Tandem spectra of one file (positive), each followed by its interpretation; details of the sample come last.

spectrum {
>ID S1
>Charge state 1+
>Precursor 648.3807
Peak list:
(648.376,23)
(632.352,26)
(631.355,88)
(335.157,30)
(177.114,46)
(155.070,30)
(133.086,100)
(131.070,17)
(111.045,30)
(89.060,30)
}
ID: Composition C28H58NO15+; not identified further. Elutes at 202 s.
Fragment ions: 89.060: C4H9O2+; 131.070: C6H11O3+; 133.086: C6H13O3+; 155.070: C8H11O3+; 631.355: C28H55O15+ loss of NH3; 632.352: C27H54NO15+ loss of CH4; 648.376: C28H58NO15+ precursor

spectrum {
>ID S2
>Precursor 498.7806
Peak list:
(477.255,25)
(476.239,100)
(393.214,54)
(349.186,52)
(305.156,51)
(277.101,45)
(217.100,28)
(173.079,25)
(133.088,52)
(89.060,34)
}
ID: No annotation. Elutes at 216 s.

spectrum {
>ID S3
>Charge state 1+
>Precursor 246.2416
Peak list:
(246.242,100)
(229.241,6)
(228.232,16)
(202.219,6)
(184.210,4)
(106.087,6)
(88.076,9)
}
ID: Composition C14H32NO2+; not identified further. Elutes at 274 s.
Fragment ions: 228.232: C14H30NO+ loss of H2O; 246.242: C14H32NO2+ precursor

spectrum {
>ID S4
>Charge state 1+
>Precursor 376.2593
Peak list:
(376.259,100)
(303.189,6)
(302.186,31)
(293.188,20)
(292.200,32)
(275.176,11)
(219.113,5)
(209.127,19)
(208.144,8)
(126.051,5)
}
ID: Composition C21H34N3O3+; not identified further. Likely class: Benzene and substituted derivatives. Elutes at 334 s.
Fragment ions: 208.144: C11H18N3O+; 209.127: C11H17N2O2+; 219.113: C12H15N2O2+; 275.176: C16H23N2O2+; 292.200: C16H26N3O2+ loss of C5H8O; 293.188: C16H25N2O3+ loss of C5H9N; 302.186: C17H24N3O2+ loss of C4H10O; 376.259: C21H34N3O3+ precursor

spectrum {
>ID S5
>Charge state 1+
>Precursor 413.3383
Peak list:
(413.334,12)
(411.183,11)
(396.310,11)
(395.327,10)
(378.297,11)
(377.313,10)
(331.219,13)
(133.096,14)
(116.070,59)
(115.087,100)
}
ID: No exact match. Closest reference: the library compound, CCCCCCCCCCCCCCCCCC(=O)NC(CCCN)C(=O)O ([M+H]+ 399.3581), shifted by +13.9793 (+O -H2). That gives C23H44N2O4 ([M+H]+). Treat the relationship as a lead only. Elutes at 360 s.
Fragment ions: 115.087: C5H11N2O+; 116.070: C5H10NO2+; 395.327: C23H43N2O3+ loss of H2O; 396.310: C23H42NO4+ loss of NH3; 413.334: C23H45N2O4+ precursor

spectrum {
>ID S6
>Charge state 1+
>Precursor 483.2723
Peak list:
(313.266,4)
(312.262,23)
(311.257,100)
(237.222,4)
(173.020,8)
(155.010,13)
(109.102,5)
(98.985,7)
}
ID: Ion C22H44O9P+, likely [M+H]+ of C22H43O9P; structure open. Likely class: Glycerophospholipids. Elutes at 374 s.
Fragment ions: 98.985: H4O4P+; 155.010: C3H8O5P+; 173.020: C3H10O6P+; 237.222: C16H29O+; 311.257: C19H35O3+

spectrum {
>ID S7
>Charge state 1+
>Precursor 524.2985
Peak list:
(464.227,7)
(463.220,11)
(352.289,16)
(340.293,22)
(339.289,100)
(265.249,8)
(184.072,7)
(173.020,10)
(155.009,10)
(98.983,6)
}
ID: Composition C24H47NO9P+; not identified further. Likely class: Glycerophospholipids. Elutes at 395 s.
Fragment ions: 98.983: H4O4P+; 155.009: C3H8O5P+; 184.072: C5H15NO4P+; 339.289: C21H39O3+

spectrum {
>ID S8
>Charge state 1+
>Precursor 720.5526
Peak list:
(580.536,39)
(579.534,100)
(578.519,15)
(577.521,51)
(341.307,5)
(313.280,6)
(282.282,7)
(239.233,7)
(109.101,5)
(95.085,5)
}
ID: Lipid: PE 34:0 (C39H78NO8P, [M+H]+). Elutes at 578 s.
Fragment ions: 95.085: C7H11+; 109.101: C8H13+; 341.307: C21H41O3+; 577.521: C37H69O4+; 579.534: C37H71O4+

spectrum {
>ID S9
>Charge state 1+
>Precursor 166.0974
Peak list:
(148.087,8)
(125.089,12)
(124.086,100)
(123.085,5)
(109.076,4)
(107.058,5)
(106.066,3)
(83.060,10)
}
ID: Ion C8H12N3O+, likely [M+H]+ of C8H11N3O; structure open. Elutes at 730 s.
Fragment ions: 83.060: C4H7N2+ loss of C4H5NO; 109.076: C6H9N2+ loss of C2H3NO; 124.086: C6H10N3+ loss of C2H2O; 148.087: C8H10N3+ loss of H2O

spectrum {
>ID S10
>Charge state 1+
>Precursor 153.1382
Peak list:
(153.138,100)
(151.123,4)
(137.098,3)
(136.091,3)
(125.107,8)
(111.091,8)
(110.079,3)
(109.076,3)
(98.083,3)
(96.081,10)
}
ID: Composition C9H17N2+; not identified further. Likely class: Azepanes. Elutes at 732 s.
Fragment ions: 96.081: C6H10N+ loss of C3H7N; 109.076: C6H9N2+ loss of C3H8; 111.091: C6H11N2+ loss of C3H6; 125.107: C7H13N2+ loss of C2H4; 153.138: C9H17N2+ precursor

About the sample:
Species: Leptospira
Mass spectrometer: maXis
Study design: Three Leptospira strains were grown in two media, a minimal medium and a medium with vitamin B12, to compare their metabolite profiles. Blanks and standard mixes were run alongside the cultures.
Sample metadata: medium: minimal medium; method: C18 LC-MS/MS positive mode, maXis; strain: Manilae
Study: Leptospira-media-test
